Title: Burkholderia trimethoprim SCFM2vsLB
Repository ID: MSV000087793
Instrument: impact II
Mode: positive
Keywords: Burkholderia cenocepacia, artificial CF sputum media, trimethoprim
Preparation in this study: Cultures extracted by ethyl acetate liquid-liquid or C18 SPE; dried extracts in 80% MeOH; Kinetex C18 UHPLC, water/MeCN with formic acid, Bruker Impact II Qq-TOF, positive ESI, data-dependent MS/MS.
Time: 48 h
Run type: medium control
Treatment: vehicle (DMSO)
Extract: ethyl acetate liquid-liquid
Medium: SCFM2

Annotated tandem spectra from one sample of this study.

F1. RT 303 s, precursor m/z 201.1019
66.0343: 6 C4H4N+
80.0496: 7 C5H6N+
107.0494: 115 C7H7O+
108.0676: 24
125.0706: 18 C6H9N2O+
131.0492: 151 C9H7O+
146.0602: 13 C9H8NO+
159.0680: 21
185.0706: 31 C11H9N2O+
201.1020: 999 C12H13N2O+ (precursor)
Result: Composition C12H13N2O+; not identified further. Estimated probability 0.99.
Chance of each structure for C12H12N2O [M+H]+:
0.13 Harmalol, CC1=NCCc2c1[nH]c1cc(O)ccc21
0.87 something else

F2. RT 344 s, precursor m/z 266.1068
69.0692: 65 C5H9+
108.0428: 56
121.0507: 912 C5H5N4+
135.0535: 153
151.0065: 68 C5H3N4S+
152.0565: 191 C5H6N5O+
180.0340: 385 C6H6N5S+
183.0210: 317
188.0920: 43 C9H10N5+
198.0442: 321 C6H8N5OS+
210.0447: 66 C7H8N5OS+
248.0964: 252 C11H14N5S+
266.1068: 999 C11H16N5OS+ (precursor)
Result: C11H16N5OS+; most likely C11H15N5OS as [M+H]+. No structure assigned. Likely class: Imidazopyrimidines. Estimated probability 0.96.
Chance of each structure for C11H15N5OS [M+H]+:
0.21 CC(C)=CCNc1nc(S(C)=O)nc2nc[nH]c12 (in silico)
0.79 something else

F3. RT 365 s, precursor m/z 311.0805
92.0493: 278 C6H6N+ (*c1ccc(N)cc1)
108.0443: 451 C6H6NO+
127.0504: 33 C5H7N2O2+
154.0611: 84 C6H8N3O2+ (*Nc1cc(OC)nc(OC)n1)
156.0767: 679 C6H10N3O2+ (*Nc1cc(OC)nc(OC)n1)
218.0233: 60 C6H8N3O4S+ (*S(=O)(=O)Nc1cc(OC)nc(OC)n1)
245.1035: 57 C12H13N4O2+
311.0806: 999 C12H15N4O4S+ (precursor)
Result: [M+H]+ of Sulfadimethoxine (C12H14N4O4S); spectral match. COc1cc(NS(=O)(=O)c2ccc(N)cc2)nc(OC)n1. Class: Benzenoids > Benzene and substituted derivatives.

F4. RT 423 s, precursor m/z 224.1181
80.0489: 17 C5H6N+
107.0600: 55 C6H7N2+
117.0569: 307
130.0647: 152 C9H8N+
142.0653: 32 C10H8N+
154.0651: 51 C11H8N+
156.0788: 18 C11H10N+
169.0760: 27 C11H9N2+
182.0838: 34
209.0941: 32
224.1181: 999 C14H14N3+ (precursor)
Result: Composition C14H14N3+; not identified further. Likely class: Indoles and derivatives. Estimated probability 1.00.

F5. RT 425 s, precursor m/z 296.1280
107.0490: 104 C7H7O+
118.0647: 42 C8H8N+
130.0648: 999 C9H8N+
160.0756: 114 C10H10NO+
Result: C18H18NO3+; most likely C18H17NO3 as [M+H]+. No structure assigned. Estimated probability 0.96.

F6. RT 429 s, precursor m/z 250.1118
134.0461: 437 C5H4N5+
165.0229: 146 C6H5N4S+
182.0495: 999 C6H8N5S+
194.0499: 79 C7H8N5S+
250.1121: 726 C11H16N5S+ (precursor)
Result: C11H16N5S+; most likely C11H15N5S as [M+H]+. No structure assigned. Likely class: Imidazopyrimidines. Estimated probability 0.98.
Chance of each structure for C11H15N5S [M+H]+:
0.34 N-(3-methylbut-2-enyl)-2-methylsulfanyl-7H-purin-6-amine, CSc1nc(NCC=C(C)C)c2[nH]cnc2n1
0.66 something else

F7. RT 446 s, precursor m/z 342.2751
81.0701: 44 C6H9+
95.0854: 105 C7H11+
98.0598: 303 C5H8NO+
115.0865: 402 C5H11N2O+
121.1005: 53 C9H13+
175.1490: 59 C13H19+
325.2483: 999 C18H33N2O3+
Result: C18H36N3O3+; most likely C18H35N3O3 as [M+H]+. No structure assigned. Estimated probability 0.77.

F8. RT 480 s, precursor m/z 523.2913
70.0647: 357 C4H8N+
86.0961: 138 C5H12N+
120.0805: 314 C8H10N+
233.1648: 60 C14H21N2O+
263.1389: 999 C14H19N2O3+
523.2917: 93 C29H39N4O5+ (precursor)
Result: Composition C29H39N4O5+; not identified further. Estimated probability 0.99.

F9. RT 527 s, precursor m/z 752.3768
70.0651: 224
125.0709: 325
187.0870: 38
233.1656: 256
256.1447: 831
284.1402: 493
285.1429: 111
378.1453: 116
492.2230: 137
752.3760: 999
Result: No confident match or formula.

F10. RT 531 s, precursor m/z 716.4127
72.0804: 73 C4H10N+
86.0961: 111 C5H12N+
99.0914: 26 C5H11N2+
127.0864: 449 C6H11N2O+
130.0652: 118 C9H8N+
132.0806: 117 C9H10N+
141.1020: 177 C7H13N2O+
144.0807: 45 C10H10N+
159.0916: 403 C10H11N2+
170.0603: 29 C11H8NO+
187.0867: 214 C11H11N2O+
255.1491: 39 C16H19N2O+
258.1601: 426 C15H20N3O+
272.1758: 277 C16H22N3O+
286.1552: 661 C16H20N3O2+
301.1551: 402
318.1809: 191 C17H24N3O3+
399.2390: 85
431.2649: 55
585.3186: 73
716.4127: 999 C39H54N7O6+ (precursor)
Result: C39H54N7O6+; most likely C39H53N7O6 as [M+H]+. No structure assigned. Likely class: Polypeptides. Estimated probability 0.99.

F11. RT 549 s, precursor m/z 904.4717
70.0652: 70 C4H8N+
115.0861: 39 C5H11N2O+
157.0974: 279 C7H13N2O2+
159.0918: 83 C10H11N2+
233.1648: 77 C14H21N2O+
252.1709: 93 C13H22N3O2+
256.1447: 393
261.1602: 77 C15H21N2O2+
284.1396: 625
304.1667: 45
374.1510: 58
391.1780: 157
417.2510: 71
488.2292: 273
904.4703: 999 C49H62N9O8+ (precursor)
Result: C49H62N9O8+; most likely C49H61N9O8 as [M+H]+. No structure assigned. Likely class: Polypeptides. Estimated probability 0.94.

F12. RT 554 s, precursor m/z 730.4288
86.0961: 297 C5H12N+
130.0650: 129 C9H8N+
132.0808: 134 C9H10N+
141.1022: 807 C7H13N2O+
142.1053: 54
144.0807: 49 C10H10N+
159.0917: 468 C10H11N2+
187.0867: 231 C11H11N2O+
255.1490: 48 C16H19N2O+
272.1759: 865 C16H22N3O+
273.1790: 150
300.1710: 999
318.1814: 194
413.2547: 84
431.2655: 47
599.3339: 51
730.4274: 831 C40H56N7O6+ (precursor)
Result: C40H56N7O6+; most likely C40H55N7O6 as [M+H]+. No structure assigned. Estimated probability 0.99.

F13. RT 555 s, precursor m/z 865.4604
70.0649: 77 C4H8N+
115.0868: 69 C5H11N2O+
157.0973: 424 C7H13N2O2+
159.0921: 86 C10H11N2+
233.1652: 99 C14H21N2O+
252.1712: 125 C13H22N3O2+
254.1511: 68
256.1450: 337 C15H18N3O+
261.1604: 119 C15H21N2O2+
284.1394: 479 C16H18N3O2+
304.1654: 70 C16H22N3O3+
335.1395: 117
352.1663: 191
417.2509: 64
431.2069: 27
449.2196: 358
865.4601: 999 C47H61N8O8+ (precursor)
Result: Composition C47H61N8O8+; not identified further. Likely class: Polypeptides. Estimated probability 0.98.

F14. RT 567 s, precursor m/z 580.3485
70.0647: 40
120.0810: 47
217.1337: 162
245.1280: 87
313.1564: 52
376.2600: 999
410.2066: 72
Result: Unassigned.

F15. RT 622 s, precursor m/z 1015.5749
127.0866: 47 C6H11N2O+
130.0652: 37 C9H8N+
141.1024: 33 C7H13N2O+
159.0916: 237 C10H11N2+
187.0865: 39 C11H11N2O+
258.1604: 108
272.1759: 253
282.1815: 43
286.1549: 590
300.1706: 637
301.1571: 191
318.1813: 241
354.2177: 55
399.2389: 424
413.2548: 155
427.2139: 27
431.2654: 43
441.2289: 41
467.3027: 38
486.2501: 166
512.3231: 46
540.2970: 39
557.3234: 55
585.3188: 129
599.3337: 71
617.3442: 34
698.4026: 66
1015.5762: 999 C56H75N10O8+ (precursor)
Result: C56H75N10O8+; most likely C56H74N10O8 as [M+H]+. No structure assigned. Estimated probability 0.96.

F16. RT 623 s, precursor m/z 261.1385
129.0698: 171 C10H9+
156.0807: 201 C11H10N+
183.0919: 749 C12H11N2+
261.1387: 999 C18H17N2+ (precursor)
Result: C18H17N2+; most likely C18H16N2 as [M+H]+. No structure assigned. Estimated probability 1.00.

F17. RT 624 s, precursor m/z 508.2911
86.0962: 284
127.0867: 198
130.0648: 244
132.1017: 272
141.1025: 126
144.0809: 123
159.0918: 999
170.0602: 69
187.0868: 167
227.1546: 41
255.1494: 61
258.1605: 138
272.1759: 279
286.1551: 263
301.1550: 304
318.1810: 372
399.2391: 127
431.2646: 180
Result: No confident match or formula.

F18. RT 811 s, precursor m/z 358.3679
70.0648: 40
88.0753: 155
106.0858: 137
340.3580: 88 C22H46NO+
358.3676: 999 C22H48NO2+ (precursor)
Result: Composition C22H48NO2+; not identified further. Estimated probability 1.00.

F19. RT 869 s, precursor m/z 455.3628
130.0650: 237 C9H8N+
132.0806: 53 C9H10N+
144.0806: 587 C10H10N+
146.0600: 87 C9H8NO+
156.0809: 92 C11H10N+
158.0964: 77 C11H12N+
168.0807: 633 C12H10N+
170.0956: 102 C12H12N+
182.0964: 161 C13H12N+
188.0708: 106 C11H10NO2+
200.0704: 54 C12H10NO2+
210.0919: 97 C14H12NO+
214.0865: 82 C13H12NO2+
378.3163: 218 C27H40N+
382.3475: 443 C27H44N+
392.3306: 119 C28H42N+
438.3364: 999 C29H44NO2+
455.3630: 731 C29H47N2O2+ (precursor)
Result: C29H47N2O2+; most likely C29H46N2O2 as [M+H]+. No structure assigned. Estimated probability 0.96.
Chance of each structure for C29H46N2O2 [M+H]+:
0.20 CCCCCCCCCCCCCCCCCC1NC(C(=O)O)Cc2c1[nH]c1ccccc21 (in silico)
0.80 something else

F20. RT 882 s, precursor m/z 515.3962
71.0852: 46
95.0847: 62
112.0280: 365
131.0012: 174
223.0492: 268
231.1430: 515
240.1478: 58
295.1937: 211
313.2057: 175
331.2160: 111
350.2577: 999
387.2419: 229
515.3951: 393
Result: Unknown.

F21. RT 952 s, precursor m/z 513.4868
81.0693: 71 C6H9+
85.1008: 133 C6H13+
95.0851: 172 C7H11+
109.1010: 109 C8H13+
123.1166: 63 C9H15+
137.1327: 44 C10H17+
239.2369: 999 C16H31O+
257.2474: 861 C16H33O2+
Result: Composition C32H65O4+; not identified further. Estimated probability 1.00.

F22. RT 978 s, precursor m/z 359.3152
71.0850: 146 C5H11+
81.0694: 184 C6H9+
95.0852: 416 C7H11+
97.1009: 165 C7H13+
109.1009: 199 C8H13+
111.1166: 95 C8H15+
123.1168: 146 C9H15+
137.1321: 83 C10H17+
249.2575: 107 C18H33+
267.2682: 913 C18H35O+
285.2791: 134 C18H37O2+
341.3048: 999 C21H41O3+
Result: Level 3: C21H42O4 | [M+H]+ | MG 18:0 or isomer. (monoacylglycerol)
